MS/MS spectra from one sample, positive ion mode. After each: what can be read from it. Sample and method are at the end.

spec = Spectrum(title="F1", charge="1+", selected_ion_mz=114.0916, mz_array=np.array([65.942, 79.054, 84.081, 95.049, 96.081, 97.065, 114.091]), intensity_array=np.array([16, 100, 15, 20, 125, 23, 999]), ion=["", "C6H7+ loss of H2O + NH3", "C5H10N+ loss of CH2O", "", "C6H10N+ loss of H2O", "C6H9O+ loss of NH3", "C6H12NO+ (precursor)"])
ID: Ion formula C6H12NO+; adduct and structure open. RT 0.4 min.

spec = Spectrum(title="F2", charge="1+", selected_ion_mz=263.1029, mz_array=np.array([104.992, 130.065, 132.044, 132.080, 157.075, 158.060, 159.091, 175.086, 203.081, 221.091, 263.103]), intensity_array=np.array([101, 540, 189, 57, 999, 458, 163, 363, 392, 191, 47]), ion=["", "C9H8N+ loss of C4H7NO4", "C8H6NO+ loss of C5H9NO3", "C9H10N+ loss of C4H5NO4", "C10H9N2+ loss of C3H6O4", "C10H8NO+ loss of C3H7NO3", "C10H11N2+ loss of C3H4O4", "C10H11N2O+ loss of C3H4O3", "C11H11N2O2+ loss of C2H4O2", "C11H13N2O3+ loss of C2H2O", "C13H15N2O4+ (precursor)"])
ID: Ion C13H15N2O4+, likely [M+H]+ of C13H14N2O4; structure open. Class: Indoles and derivatives. RT 0.7 min.
Structure candidates for C13H14N2O4 [M+H]+, most likely first: 0.40 CC(=O)N1C(C(=O)O)CC2(O)c3ccccc3NC12 | 0.16 2-acetamido-3-(2-oxo-1,3-dihydroindol-3-yl)propanoic acid, CC(=O)NC(CC1C(=O)Nc2ccccc21)C(=O)O | 0.44 not listed

spec = Spectrum(title="F3", charge="1+", selected_ion_mz=251.1028, mz_array=np.array([88.039, 90.884, 94.065, 99.007, 118.065, 120.044, 130.050, 132.044, 146.060, 150.054, 158.044, 174.054, 192.065, 197.245]), intensity_array=np.array([294, 48, 378, 75, 49, 146, 85, 72, 999, 98, 125, 349, 103, 52]), ion=["C3H6NO2+ loss of C9H9NO2", "", "C6H8N+ loss of C6H7NO4", "C4H3O3+ loss of C8H12N2O", "", "C7H6NO+ loss of C5H9NO3", "C5H8NO3+ loss of C7H7NO", "C8H6NO+ loss of C4H9NO3", "C9H8NO+ loss of C3H7NO3", "C8H8NO2+ loss of C4H7NO2", "C6H8NO4+ loss of C6H7N", "C10H8NO2+ loss of C2H7NO2", "C10H10NO3+ loss of C2H5NO", ""])
ID: C12H14N2O4, [M+H]+: CC(=O)NC(CC(=O)c1ccccc1N)C(=O)O or an isomer (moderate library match). RT 0.7 min.

spec = Spectrum(title="F4", charge="1+", selected_ion_mz=136.0621, mz_array=np.array([93.987, 119.035, 127.989, 136.061]), intensity_array=np.array([49, 222, 47, 999]), ion=["", "C5H3N4+ loss of NH3", "", "C5H6N5+ (precursor)"])
ID: Ion formula C5H6N5+; adduct and structure open. RT 0.7 min.

spec = Spectrum(title="F5", charge="1+", selected_ion_mz=247.1078, mz_array=np.array([115.054, 118.065, 130.065, 132.080, 142.065, 144.080, 146.060, 159.091, 160.075, 170.060, 187.086, 188.070, 201.102, 205.097]), intensity_array=np.array([50, 194, 397, 412, 98, 112, 510, 999, 77, 211, 93, 765, 449, 87]), ion=["C9H7+ loss of C4H8N2O3", "C8H8N+ loss of C5H7NO3", "C9H8N+ indolylmethyl (quinolinium)", "C9H10N+ loss of C4H5NO3", "C10H8N+ loss of C3H7NO3", "C10H10N+ loss of C3H5NO3", "C9H8NO+ loss of C4H7NO2", "C10H11N2+ tryptophan immonium", "C10H10NO+ loss of C3H5NO2", "C11H8NO+ loss of C2H7NO2", "C11H11N2O+ loss of C2H4O2", "C11H10NO2+ loss of C2H5NO", "C12H13N2O+ loss of CH2O2", "C11H13N2O2+ loss of C2H2O"])
ID: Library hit: N-Acetyltryptophan; C13H14N2O3; [M+H]+; CC(O)=NC(Cc1c[nH]c2ccccc12)C(=O)O. Class: Carboxylic acids and derivatives. RT 0.7 min.

spec = Spectrum(title="F6", charge="1+", selected_ion_mz=201.1023, mz_array=np.array([117.057, 130.065, 132.080, 142.065, 159.091, 160.075, 201.102]), intensity_array=np.array([75, 93, 561, 105, 999, 68, 113]), ion=["", "C9H8N+ loss of C3H5NO", "C9H10N+ loss of C3H3NO", "C10H8N+ loss of C2H5NO", "C10H11N2+ loss of C2H2O", "C10H10NO+ loss of C2H3N", "C12H13N2O+ (precursor)"])
ID: Ion formula C12H13N2O+; adduct and structure open. RT 0.7 min.

spec = Spectrum(title="F7", charge="1+", selected_ion_mz=263.1026, mz_array=np.array([94.065, 104.992, 128.034, 130.065, 132.044, 132.080, 157.076, 158.060, 159.091, 175.086, 201.101, 203.081, 221.092]), intensity_array=np.array([47, 67, 48, 604, 180, 100, 999, 490, 164, 532, 43, 432, 143]), ion=["C6H8N+ loss of C7H7NO4", "", "C5H6NO3+ loss of C8H9NO", "C9H8N+ loss of C4H7NO4", "C8H6NO+ loss of C5H9NO3", "C9H10N+ loss of C4H5NO4", "C10H9N2+ loss of C3H6O4", "C10H8NO+ loss of C3H7NO3", "C10H11N2+ loss of C3H4O4", "C10H11N2O+ loss of C3H4O3", "C12H13N2O+ loss of CH2O3", "C11H11N2O2+ loss of C2H4O2", "C11H13N2O3+ loss of C2H2O"])
ID: Ion C13H15N2O4+, likely [M+H]+ of C13H14N2O4; structure open. Class: Indoles and derivatives. RT 0.7 min.
Structure candidates for C13H14N2O4 [M+H]+, most likely first: 0.40 CC(=O)N1C(C(=O)O)CC2(O)c3ccccc3NC12 | 0.16 2-acetamido-3-(2-oxo-1,3-dihydroindol-3-yl)propanoic acid, CC(=O)NC(CC1C(=O)Nc2ccccc21)C(=O)O | 0.44 not listed

spec = Spectrum(title="F8", charge="1+", selected_ion_mz=247.1077, mz_array=np.array([112.896, 118.065, 130.065, 132.080, 142.065, 144.080, 146.060, 159.091, 170.060, 184.073, 187.086, 188.070, 201.102, 209.177]), intensity_array=np.array([101, 184, 375, 312, 96, 150, 518, 999, 234, 61, 82, 655, 408, 57]), ion=["", "C8H8N+ loss of C5H7NO3", "C9H8N+ indolylmethyl (quinolinium)", "C9H10N+ loss of C4H5NO3", "C10H8N+ loss of C3H7NO3", "C10H10N+ loss of C3H5NO3", "C9H8NO+ loss of C4H7NO2", "C10H11N2+ tryptophan immonium", "C11H8NO+ loss of C2H7NO2", "", "C11H11N2O+ loss of C2H4O2", "C11H10NO2+ loss of C2H5NO", "C12H13N2O+ loss of CH2O2", ""])
ID: Putatively N-Acetyltryptophan (C13H14N2O3, [M+H]+): CC(O)=NC(Cc1c[nH]c2ccccc12)C(=O)O. Compound class: Carboxylic acids and derivatives. RT 0.8 min.

spec = Spectrum(title="F9", charge="1+", selected_ion_mz=148.0968, mz_array=np.array([85.052, 86.060, 88.076, 100.076, 102.091, 112.076, 130.086, 148.096]), intensity_array=np.array([185, 99, 55, 60, 46, 148, 999, 121]), ion=["", "C4H8NO+ loss of C2H6O2", "C4H10NO+ loss of C2H4O2", "C5H10NO+ loss of CH4O2", "C5H12NO+ loss of CH2O2", "C6H10NO+ loss of 2 H2O", "C6H12NO2+ loss of H2O", "C6H14NO3+ (precursor)"])
ID: Ion formula C6H14NO3+; adduct and structure open. RT 0.9 min.

spec = Spectrum(title="F10", charge="1+", selected_ion_mz=263.1024, mz_array=np.array([104.992, 130.065, 132.044, 157.076, 158.060, 175.086, 203.081, 217.096, 221.091, 245.092]), intensity_array=np.array([71, 470, 176, 999, 469, 519, 194, 41, 191, 52]), ion=["", "C9H8N+ loss of C4H7NO4", "C8H6NO+ loss of C5H9NO3", "C10H9N2+ loss of C3H6O4", "C10H8NO+ loss of C3H7NO3", "C10H11N2O+ loss of C3H4O3", "C11H11N2O2+ loss of C2H4O2", "C12H13N2O2+ loss of CH2O2", "C11H13N2O3+ loss of C2H2O", "C13H13N2O3+ loss of H2O"])
ID: Ion C13H15N2O4+, likely [M+H]+ of C13H14N2O4; structure open. Class: Indoles and derivatives. RT 0.9 min.
Structure candidates for C13H14N2O4 [M+H]+, most likely first: 0.40 CC(=O)N1C(C(=O)O)CC2(O)c3ccccc3NC12 | 0.16 2-acetamido-3-(2-oxo-1,3-dihydroindol-3-yl)propanoic acid, CC(=O)NC(CC1C(=O)Nc2ccccc21)C(=O)O | 0.44 not listed

spec = Spectrum(title="F11", charge="1+", selected_ion_mz=114.0915, mz_array=np.array([65.929, 69.070, 69.994, 79.054, 91.057, 96.080, 97.065, 114.091]), intensity_array=np.array([15, 36, 19, 125, 22, 79, 36, 999]), ion=["", "C5H9+ loss of CH3NO", "", "C6H7+ loss of H2O + NH3", "", "C6H10N+ loss of H2O", "C6H9O+ loss of NH3", "C6H12NO+ (precursor)"])
ID: Ion formula C6H12NO+; adduct and structure open. RT 0.9 min.

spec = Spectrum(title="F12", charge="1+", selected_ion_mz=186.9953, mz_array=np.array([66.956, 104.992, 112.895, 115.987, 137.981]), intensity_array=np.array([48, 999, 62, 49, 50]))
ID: Unassigned. RT 1.0 min.

spec = Spectrum(title="F13", charge="1+", selected_ion_mz=263.1024, mz_array=np.array([104.992, 130.065, 132.044, 157.076, 158.060, 175.086, 203.081, 221.091, 245.092]), intensity_array=np.array([95, 402, 158, 999, 430, 469, 146, 178, 49]), ion=["", "C9H8N+ loss of C4H7NO4", "C8H6NO+ loss of C5H9NO3", "C10H9N2+ loss of C3H6O4", "C10H8NO+ loss of C3H7NO3", "C10H11N2O+ loss of C3H4O3", "C11H11N2O2+ loss of C2H4O2", "C11H13N2O3+ loss of C2H2O", "C13H13N2O3+ loss of H2O"])
ID: Ion C13H15N2O4+, likely [M+H]+ of C13H14N2O4; structure open. Class: Indoles and derivatives. RT 1.0 min.
Structure candidates for C13H14N2O4 [M+H]+, most likely first: 0.40 CC(=O)N1C(C(=O)O)CC2(O)c3ccccc3NC12 | 0.16 2-acetamido-3-(2-oxo-1,3-dihydroindol-3-yl)propanoic acid, CC(=O)NC(CC1C(=O)Nc2ccccc21)C(=O)O | 0.44 not listed

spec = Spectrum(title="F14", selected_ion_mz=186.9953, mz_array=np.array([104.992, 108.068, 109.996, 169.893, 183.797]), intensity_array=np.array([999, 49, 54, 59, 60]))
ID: Not annotated. RT 1.0 min.

spec = Spectrum(title="F15", charge="1+", selected_ion_mz=263.1023, mz_array=np.array([104.992, 130.065, 132.044, 132.081, 157.076, 158.060, 159.091, 175.086, 180.978, 185.070, 201.102, 203.081, 221.091, 245.092]), intensity_array=np.array([104, 550, 183, 66, 999, 429, 248, 339, 49, 70, 66, 202, 143, 63]), ion=["", "C9H8N+ loss of C4H7NO4", "C8H6NO+ loss of C5H9NO3", "C9H10N+ loss of C4H5NO4", "C10H9N2+ loss of C3H6O4", "C10H8NO+ loss of C3H7NO3", "C10H11N2+ loss of C3H4O4", "C10H11N2O+ loss of C3H4O3", "", "C11H9N2O+ loss of C2H6O3", "C12H13N2O+ loss of CH2O3", "C11H11N2O2+ loss of C2H4O2", "C11H13N2O3+ loss of C2H2O", "C13H13N2O3+ loss of H2O"])
ID: Ion C13H15N2O4+, likely [M+H]+ of C13H14N2O4; structure open. Class: Indoles and derivatives. RT 1.1 min.
Structure candidates for C13H14N2O4 [M+H]+, most likely first: 0.40 CC(=O)N1C(C(=O)O)CC2(O)c3ccccc3NC12 | 0.16 2-acetamido-3-(2-oxo-1,3-dihydroindol-3-yl)propanoic acid, CC(=O)NC(CC1C(=O)Nc2ccccc21)C(=O)O | 0.44 not listed

spec = Spectrum(title="F16", charge="1+", selected_ion_mz=136.0617, mz_array=np.array([92.024, 94.040, 119.035, 136.061]), intensity_array=np.array([120, 98, 279, 999]), ion=["C4H2N3+ loss of CH4N2", "C4H4N3+ loss of CH2N2", "C5H3N4+ loss of NH3", "C5H6N5+ (precursor)"])
ID: Ion formula C5H6N5+; adduct and structure open. RT 1.2 min.

spec = Spectrum(title="F17", charge="1+", selected_ion_mz=263.1024, mz_array=np.array([104.992, 130.065, 132.044, 132.080, 157.076, 158.059, 159.091, 175.086, 185.071, 201.102, 203.081, 221.092, 245.092]), intensity_array=np.array([85, 574, 150, 99, 999, 368, 213, 416, 61, 59, 225, 138, 84]), ion=["", "C9H8N+ loss of C4H7NO4", "C8H6NO+ loss of C5H9NO3", "C9H10N+ loss of C4H5NO4", "C10H9N2+ loss of C3H6O4", "C10H8NO+ loss of C3H7NO3", "C10H11N2+ loss of C3H4O4", "C10H11N2O+ loss of C3H4O3", "C11H9N2O+ loss of C2H6O3", "C12H13N2O+ loss of CH2O3", "C11H11N2O2+ loss of C2H4O2", "C11H13N2O3+ loss of C2H2O", "C13H13N2O3+ loss of H2O"])
ID: Ion C13H15N2O4+, likely [M+H]+ of C13H14N2O4; structure open. Class: Indoles and derivatives. RT 1.2 min.
Structure candidates for C13H14N2O4 [M+H]+, most likely first: 0.40 CC(=O)N1C(C(=O)O)CC2(O)c3ccccc3NC12 | 0.16 2-acetamido-3-(2-oxo-1,3-dihydroindol-3-yl)propanoic acid, CC(=O)NC(CC1C(=O)Nc2ccccc21)C(=O)O | 0.44 not listed

spec = Spectrum(title="F18", charge="1+", selected_ion_mz=114.0905, mz_array=np.array([57.025, 68.058, 69.070, 79.054, 81.057, 86.071, 91.057, 94.874, 96.081, 104.082, 114.091]), intensity_array=np.array([15, 19, 59, 150, 18, 126, 25, 18, 62, 18, 999]), ion=["", "", "C5H9+ loss of CH3NO", "C6H7+ loss of H2O + NH3", "", "", "", "", "C6H10N+ loss of H2O", "", "C6H12NO+ (precursor)"])
ID: Ion formula C6H12NO+; adduct and structure open. RT 1.3 min.

spec = Spectrum(title="F19", charge="1+", selected_ion_mz=114.0914, mz_array=np.array([69.070, 79.054, 86.071, 91.057, 96.081, 110.958, 114.091]), intensity_array=np.array([56, 139, 29, 31, 67, 19, 999]), ion=["C5H9+ loss of CH3NO", "C6H7+ loss of H2O + NH3", "", "", "C6H10N+ loss of H2O", "", "C6H12NO+ (precursor)"])
ID: Ion formula C6H12NO+; adduct and structure open. RT 1.4 min.

spec = Spectrum(title="F20", charge="1+", selected_ion_mz=114.0915, mz_array=np.array([69.070, 73.046, 79.054, 86.071, 86.096, 87.113, 91.057, 96.081, 97.065, 105.845, 114.091]), intensity_array=np.array([53, 16, 136, 30, 15, 14, 19, 79, 23, 17, 999]), ion=["C5H9+ loss of CH3NO", "", "C6H7+ loss of H2O + NH3", "", "C5H12N+ loss of CO", "", "", "C6H10N+ loss of H2O", "C6H9O+ loss of NH3", "", "C6H12NO+ (precursor)"])
ID: Ion formula C6H12NO+; adduct and structure open. RT 1.5 min.

spec = Spectrum(title="F21", charge="1+", selected_ion_mz=204.0868, mz_array=np.array([70.065, 84.044, 96.044, 97.028, 98.060, 109.028, 121.966, 126.055, 138.055, 144.065, 168.065, 186.075]), intensity_array=np.array([45, 503, 276, 70, 96, 75, 40, 483, 999, 220, 72, 47]), ion=["C4H8N+ loss of C4H6O5", "C4H6NO+ loss of C4H8O4", "C5H6NO+ loss of C3H8O4", "C5H5O2+ loss of C3H9NO3", "C5H8NO+ loss of C3H6O4", "C6H5O2+ loss of C2H9NO3", "", "C6H8NO2+ loss of C2H6O3", "C7H8NO2+ loss of CH6O3", "C6H10NO3+ loss of C2H4O2", "C8H10NO3+ loss of 2 H2O", "C8H12NO4+ loss of H2O"])
ID: C8H15NO6, seen as [M+H-H2O]+. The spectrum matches N-acetylglucosamine, CC(O)=NC1C(O)OC(CO)C(O)C1O (MSI level 2). Could also be N-Acetyl-D-Mannosamine (CC(=O)NC(C=O)C(O)C(O)C(O)CO). Compound class: Organic oxygen compounds > Organooxygen compounds. RT 1.6 min.

spec = Spectrum(title="F22", charge="1+", selected_ion_mz=186.0761, mz_array=np.array([56.059, 67.939, 84.044, 93.104, 96.044, 97.028, 98.060, 126.054, 130.159, 138.055, 144.065, 168.065, 186.076]), intensity_array=np.array([55, 69, 66, 69, 380, 100, 144, 166, 125, 999, 269, 78, 70]), ion=["", "", "C4H6NO+ loss of C4H6O3", "", "C5H6NO+ loss of C3H6O3", "C5H5O2+ loss of C3H7NO2", "C5H8NO+ loss of C3H4O3", "C6H8NO2+ loss of C2H4O2", "", "C7H8NO2+ loss of CH4O2", "C6H10NO3+ loss of C2H2O", "C8H10NO3+ loss of H2O", "C8H12NO4+ (precursor)"])
ID: Ion formula C8H12NO4+; adduct and structure open. Class: Organooxygen compounds. RT 1.6 min.
Structure candidates, most likely first: 0.30 N-acetylglucosamine, CC(=O)NC1C(O)OC(CO)C(O)C1O as [M+H-2H2O]+ | 0.13 N-Acetyl-D-Mannosamine, CC(=O)NC(C=O)C(O)C(O)C(O)CO as [M+H-2H2O]+ | 0.09 CC(=O)NC1C2OCC(O2)C(O)C1O as [M+H-H2O]+ | 0.08 2-Acetamidoglucal, CC(=O)NC1=COC(CO)C(O)C1O as [M+H-H2O]+ | 0.06 CC(=O)NC1=CC(O)C(CO)OC1O as [M+H-H2O]+ | 0.34 not listed

spec = Spectrum(title="F23", charge="1+", selected_ion_mz=204.0866, mz_array=np.array([81.033, 84.044, 96.044, 97.028, 98.060, 109.028, 126.055, 138.055, 144.065, 168.065]), intensity_array=np.array([52, 489, 257, 58, 92, 56, 481, 999, 219, 72]), ion=["C5H5O+ loss of C3H9NO4", "C4H6NO+ loss of C4H8O4", "C5H6NO+ loss of C3H8O4", "C5H5O2+ loss of C3H9NO3", "C5H8NO+ loss of C3H6O4", "C6H5O2+ loss of C2H9NO3", "C6H8NO2+ loss of C2H6O3", "C7H8NO2+ loss of CH6O3", "C6H10NO3+ loss of C2H4O2", "C8H10NO3+ loss of 2 H2O"])
ID: Putatively N-acetylglucosamine (C8H15NO6, [M+H-H2O]+): CC(O)=NC1C(O)OC(CO)C(O)C1O The spectrum does not separate it from N-Acetyl-D-Mannosamine (CC(=O)NC(C=O)C(O)C(O)C(O)CO). (Organooxygen compounds). RT 1.7 min.

spec = Spectrum(title="F24", charge="1+", selected_ion_mz=114.0915, mz_array=np.array([58.059, 68.049, 69.070, 70.065, 79.054, 85.902, 91.057, 96.081, 97.065, 114.091]), intensity_array=np.array([14, 19, 34, 13, 106, 14, 32, 77, 26, 999]), ion=["", "C4H6N+ loss of C2H6O", "C5H9+ loss of CH3NO", "C4H8N+ loss of C2H4O", "C6H7+ loss of H2O + NH3", "", "", "C6H10N+ loss of H2O", "C6H9O+ loss of NH3", "C6H12NO+ (precursor)"])
ID: Ion formula C6H12NO+; adduct and structure open. RT 1.7 min.

spec = Spectrum(title="F25", charge="1+", selected_ion_mz=222.0971, mz_array=np.array([84.044, 96.044, 97.028, 98.060, 98.975, 109.028, 116.986, 126.055, 134.996, 138.055, 140.001, 144.065, 168.065, 186.075]), intensity_array=np.array([999, 280, 69, 126, 390, 62, 190, 899, 75, 928, 61, 216, 117, 51]), ion=["C4H6NO+ loss of C4H10O5", "C5H6NO+ loss of C3H10O5", "C5H5O2+ loss of C3H11NO4", "C5H8NO+ loss of C3H8O5", "", "C6H5O2+ loss of C2H11NO4", "", "C6H8NO2+ loss of C2H8O4", "", "C7H8NO2+ loss of CH8O4", "", "C6H10NO3+ loss of C2H6O3", "C8H10NO3+ loss of 3 H2O", "C8H12NO4+ loss of 2 H2O"])
ID: C8H15NO6, seen as [M+H]+. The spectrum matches N-acetylglucosamine, OC1C(CO)OC(O)C(N=C(C)O)C1O (MSI level 2). The spectrum does not separate it from N-Acetyl-D-Mannosamine (CC(=O)NC(C=O)C(O)C(O)C(O)CO). Class: Organooxygen compounds. RT 1.7 min.

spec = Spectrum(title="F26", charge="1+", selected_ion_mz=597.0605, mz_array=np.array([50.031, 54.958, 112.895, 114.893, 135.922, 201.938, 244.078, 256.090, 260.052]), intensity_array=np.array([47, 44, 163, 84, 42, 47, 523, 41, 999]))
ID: Unknown. RT 1.8 min.

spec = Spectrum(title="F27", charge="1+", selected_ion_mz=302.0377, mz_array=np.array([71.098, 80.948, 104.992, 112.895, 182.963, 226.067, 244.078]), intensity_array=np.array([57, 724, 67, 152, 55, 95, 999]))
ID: No confident match or formula. RT 1.8 min.

spec = Spectrum(title="F28", charge="1+", selected_ion_mz=114.0915, mz_array=np.array([56.929, 69.070, 79.054, 86.071, 91.057, 96.081, 97.065, 114.091]), intensity_array=np.array([14, 39, 116, 26, 20, 82, 30, 999]), ion=["", "C5H9+ loss of CH3NO", "C6H7+ loss of H2O + NH3", "", "", "C6H10N+ loss of H2O", "C6H9O+ loss of NH3", "C6H12NO+ (precursor)"])
ID: Ion formula C6H12NO+; adduct and structure open. RT 1.8 min.

spec = Spectrum(title="F29", charge="1+", selected_ion_mz=222.0971, mz_array=np.array([84.044, 96.044, 97.028, 98.060, 98.975, 109.028, 116.986, 126.055, 138.055, 140.002, 144.065, 168.065, 186.076]), intensity_array=np.array([999, 234, 68, 99, 295, 52, 145, 889, 892, 60, 199, 82, 51]), ion=["C4H6NO+ loss of C4H10O5", "C5H6NO+ loss of C3H10O5", "C5H5O2+ loss of C3H11NO4", "C5H8NO+ loss of C3H8O5", "", "C6H5O2+ loss of C2H11NO4", "", "C6H8NO2+ loss of C2H8O4", "C7H8NO2+ loss of CH8O4", "", "C6H10NO3+ loss of C2H6O3", "C8H10NO3+ loss of 3 H2O", "C8H12NO4+ loss of 2 H2O"])
ID: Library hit: N-acetylglucosamine; C8H15NO6; [M+H]+; CC(O)=NC1C(O)OC(CO)C(O)C1O. The isomer N-Acetyl-D-Mannosamine (CC(=O)NC(C=O)C(O)C(O)C(O)CO) fits about as well. (Organic oxygen compounds / Organooxygen compounds). RT 1.8 min.

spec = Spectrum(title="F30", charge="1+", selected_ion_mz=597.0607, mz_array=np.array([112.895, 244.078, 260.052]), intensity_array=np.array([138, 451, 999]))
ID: Unassigned. RT 1.8 min.

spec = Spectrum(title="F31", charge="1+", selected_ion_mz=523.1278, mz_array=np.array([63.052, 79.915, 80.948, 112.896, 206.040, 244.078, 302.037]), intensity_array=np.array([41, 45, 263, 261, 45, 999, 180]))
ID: Not annotated. RT 1.8 min.

spec = Spectrum(title="F32", charge="1+", selected_ion_mz=204.0867, mz_array=np.array([81.033, 84.044, 96.044, 97.028, 98.060, 109.028, 126.055, 138.055, 144.065, 168.065, 186.075]), intensity_array=np.array([50, 599, 300, 53, 104, 66, 560, 999, 248, 92, 50]), ion=["C5H5O+ loss of C3H9NO4", "C4H6NO+ loss of C4H8O4", "C5H6NO+ loss of C3H8O4", "C5H5O2+ loss of C3H9NO3", "C5H8NO+ loss of C3H6O4", "C6H5O2+ loss of C2H9NO3", "C6H8NO2+ loss of C2H6O3", "C7H8NO2+ loss of CH6O3", "C6H10NO3+ loss of C2H4O2", "C8H10NO3+ loss of 2 H2O", "C8H12NO4+ loss of H2O"])
ID: N-acetylglucosamine, C8H15NO6, [M+H-H2O]+, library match (level 2). SMILES CC(O)=NC1C(O)OC(CO)C(O)C1O The spectrum does not separate it from N-Acetyl-D-Mannosamine (CC(=O)NC(C=O)C(O)C(O)C(O)CO). Class: Organic oxygen compounds > Organooxygen compounds. RT 1.8 min.

spec = Spectrum(title="F33", charge="1+", selected_ion_mz=186.0762, mz_array=np.array([81.033, 84.044, 96.044, 97.028, 98.060, 109.028, 126.055, 138.055, 144.065, 168.065, 186.076]), intensity_array=np.array([65, 94, 372, 84, 127, 80, 223, 999, 313, 95, 66]), ion=["C5H5O+ loss of C3H7NO3", "C4H6NO+ loss of C4H6O3", "C5H6NO+ loss of C3H6O3", "C5H5O2+ loss of C3H7NO2", "C5H8NO+ loss of C3H4O3", "C6H5O2+ loss of C2H7NO2", "C6H8NO2+ loss of C2H4O2", "C7H8NO2+ loss of CH4O2", "C6H10NO3+ loss of C2H2O", "C8H10NO3+ loss of H2O", "C8H12NO4+ (precursor)"])
ID: Ion formula C8H12NO4+; adduct and structure open. Class: Organooxygen compounds. RT 1.9 min.
Structure candidates, most likely first: 0.30 N-acetylglucosamine, CC(=O)NC1C(O)OC(CO)C(O)C1O as [M+H-2H2O]+ | 0.13 N-Acetyl-D-Mannosamine, CC(=O)NC(C=O)C(O)C(O)C(O)CO as [M+H-2H2O]+ | 0.09 CC(=O)NC1C2OCC(O2)C(O)C1O as [M+H-H2O]+ | 0.08 2-Acetamidoglucal, CC(=O)NC1=COC(CO)C(O)C1O as [M+H-H2O]+ | 0.06 CC(=O)NC1=CC(O)C(CO)OC1O as [M+H-H2O]+ | 0.34 not listed

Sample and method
Instrument: Thermo Fusion
Method: positive ion mode
Material: metabolite standards
Run type: standard
Study: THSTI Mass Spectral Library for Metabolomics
